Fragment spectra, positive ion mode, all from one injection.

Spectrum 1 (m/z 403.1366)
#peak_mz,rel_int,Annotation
167.070,1000,C9H11O3+
207.065,618,C11H11O4+ (loss of C10H12O4)
151.039,355,C8H7O3+
131.049,297,C9H7O+
219.065,203,C12H11O4+ (loss of C9H12O4)
137.060,135,
181.049,117,C9H9O4+
221.081,113,C12H13O4+ (loss of C9H10O4)
168.074,99,
163.075,82,C10H11O2+
208.069,82,
153.055,71,C8H9O3+
373.128,69,C20H21O7+ (loss of CH2O)
179.070,63,C10H11O3+
121.065,56,
161.060,56,C10H9O2+
147.044,52,C9H7O2+
265.107,49,C14H17O5+ (loss of C7H6O3)
Call: The ion is C21H23O8+. (p = 1.00). Retention time: 3.2 min.

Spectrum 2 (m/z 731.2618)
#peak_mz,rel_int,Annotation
165.055,1000,C9H9O3+
137.060,563,
279.086,438,C14H15O6+
367.209,319,C24H31OS+
121.065,289,
151.039,193,C8H7O3+
131.049,156,C9H7O+
181.049,152,C9H9O4+
151.075,142,C9H11O2+
161.060,136,C10H9O2+
203.070,134,C12H11O3+
167.070,125,C9H11O3+
175.075,117,C11H11O2+
177.055,115,C10H9O3+
163.076,100,C10H11O2+
179.070,99,C10H11O3+
305.080,88,C19H13O4+
187.075,82,C12H11O2+
Call: Level 4: C26H50O21S | [M+H]+. Retention time: 3.3 min.

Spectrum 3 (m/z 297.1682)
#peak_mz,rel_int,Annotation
233.154,1000,C15H21O2+ (loss of CH2O2 + H2O)
251.164,208,C15H23O3+ (loss of CH2O2)
234.157,191,
215.143,178,C15H19O+ (loss of CH6O4)
121.101,114,C9H13+ (loss of C7H12O5)
197.132,110,C15H17+ (loss of CH8O5)
173.132,58,C13H17+ (loss of C3H8O5)
279.157,57,
297.165,48,
252.167,44,
261.148,38,
243.138,37,
216.147,35,
Call: Ion C16H25O5+, likely [M+H]+ of C16H24O5; structure open. (p = 0.92). Retention time: 3.3 min.

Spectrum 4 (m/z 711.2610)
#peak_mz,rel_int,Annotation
711.262,1000,C35H44NaO14+ (precursor)
175.036,914,C8H8NaO3+
205.047,747,C9H10NaO4+
347.183,673,C18H28NaO5+
137.060,592,
387.141,359,C19H24NaO7+
121.065,345,
293.099,284,C13H18NaO6+
307.115,271,C14H20NaO6+
131.049,260,C9H7O+
389.193,245,C20H30NaO6+
167.070,189,C9H11O3+
388.145,175,
177.054,172,C10H9O3+
161.060,162,C10H9O2+
151.039,159,C8H7O3+
163.075,152,C10H11O2+
147.044,151,C9H7O2+
Call: Ion C35H44NaO14+, likely [M+Na]+ of C35H44O14; structure open. (p = 0.91). Retention time: 3.3 min.

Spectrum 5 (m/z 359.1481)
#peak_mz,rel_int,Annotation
327.122,1000,C19H19O5+ (loss of CH4O)
121.065,994,
137.060,928,
153.055,731,C8H9O3+
313.106,555,C18H17O5+ (loss of C2H6O)
359.147,514,C20H23O6+ (precursor)
175.075,452,C11H11O2+ (loss of C9H12O4)
253.086,439,C16H13O3+ (loss of C4H10O3)
289.179,424,
151.075,412,C9H11O2+
131.049,380,C9H7O+
270.088,371,C16H14O4+•
313.143,359,C19H21O4+ (loss of CH2O2)
187.075,326,C12H11O2+ (loss of C8H12O4)
307.189,320,
179.070,317,C10H11O3+ (loss of C10H12O3)
328.126,314,
95.086,305,C7H11+
Call: Ion C20H23O6+, likely [M+H]+ of C20H22O6; structure open. (p = 0.85). Retention time: 3.3 min.
Structure candidates for C20H22O6 [M+H]+, most likely first: 27% pinoresinol, COc1cc(C2OCC3C(c4ccc(O)c(OC)c4)OCC23)ccc1O; 11% Dehydrodiconiferyl alcohol, COc1cc(C2Oc3c(OC)cc(C=CCO)cc3C2CO)ccc1O; 6% COC1c2cc(O)ccc2OCC1C1COc2ccc(O)cc2C1OC; 5% COc1ccc2c(c1)C(O)C(C1COc3ccc(OC)cc3C1O)CO2; 51% none of these

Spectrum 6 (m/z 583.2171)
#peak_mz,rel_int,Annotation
177.055,1000,C10H9O3+
167.070,168,C9H11O3+
137.060,158,
339.107,141,C16H19O8+
145.028,120,C9H5O2+
151.039,96,C8H7O3+
181.050,83,C9H9O4+
179.070,80,C10H11O3+
121.065,61,
131.049,60,C9H7O+
147.044,58,C9H7O2+
329.102,58,C18H17O6+
161.060,55,C10H9O2+
207.065,53,C11H11O4+
357.133,45,C20H21O6+
153.055,42,C8H9O3+
203.070,41,C12H11O3+
165.055,41,C9H9O3+
Call: The ion is C31H35O11+. (p = 0.98). Retention time: 3.3 min.

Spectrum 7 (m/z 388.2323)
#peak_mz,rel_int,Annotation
167.107,1000,C10H15O2+
307.190,624,C18H27O4+ (loss of CH7NO3)
335.185,453,C19H27O5+ (loss of 2 H2O + NH3)
289.179,218,C18H25O3+ (loss of CH9NO4)
107.085,207,C8H11+
308.193,136,
153.055,135,C8H9O3+
327.122,127,
353.196,116,C19H29O6+ (loss of H2O + NH3)
168.110,113,
291.195,107,C18H27O3+ (loss of CH7NO4)
141.091,106,C8H13O2+
336.188,100,
261.184,88,C17H25O2+ (loss of C2H9NO5)
359.149,74,
137.060,71,
167.070,65,C9H11O3+
149.096,55,C10H13O+
Call: Ion C19H34NO7+, likely [M+NH4]+ of C19H30O7; structure open. (p = 0.98). Retention time: 3.2 min.

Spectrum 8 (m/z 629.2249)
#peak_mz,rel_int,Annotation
177.055,1000,C10H9O3+
145.028,184,
167.070,175,C9H11O3+
178.058,157,
181.049,128,C9H9O4+
207.065,111,C11H11O4+
131.049,69,C9H7O+
219.065,67,C12H11O4+
151.039,67,C8H7O3+
221.081,65,C12H13O4+
137.060,52,
203.070,36,C12H11O3+
153.055,36,C8H9O3+
Call: Level 3: related to the [M+H]+ ion of HDPP-syringaresinol, COc1cc(C(=O)C(CO)Oc2c(OC)cc(C3OCC4C(c5cc(OC)c(O)c(OC)c5)OCC34)cc2OC)cc(OC)c1O, with -CH2 (-14.0157 Da). 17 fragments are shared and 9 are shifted. Formula C32H36O13, [M+H]+. The scaffold is a hypothesis. Retention time: 3.4 min.

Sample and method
Species: Mus musculus
MS platform: Q Exactive
Preparation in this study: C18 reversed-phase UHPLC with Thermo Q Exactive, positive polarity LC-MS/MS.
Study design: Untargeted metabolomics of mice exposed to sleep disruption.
Treatment: sleep disruption (group not specified)
Method: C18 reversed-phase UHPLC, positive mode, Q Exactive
Strain: C57BL/6N
Title: ONR MouseStudy
Tags: Sleep disruption
Repository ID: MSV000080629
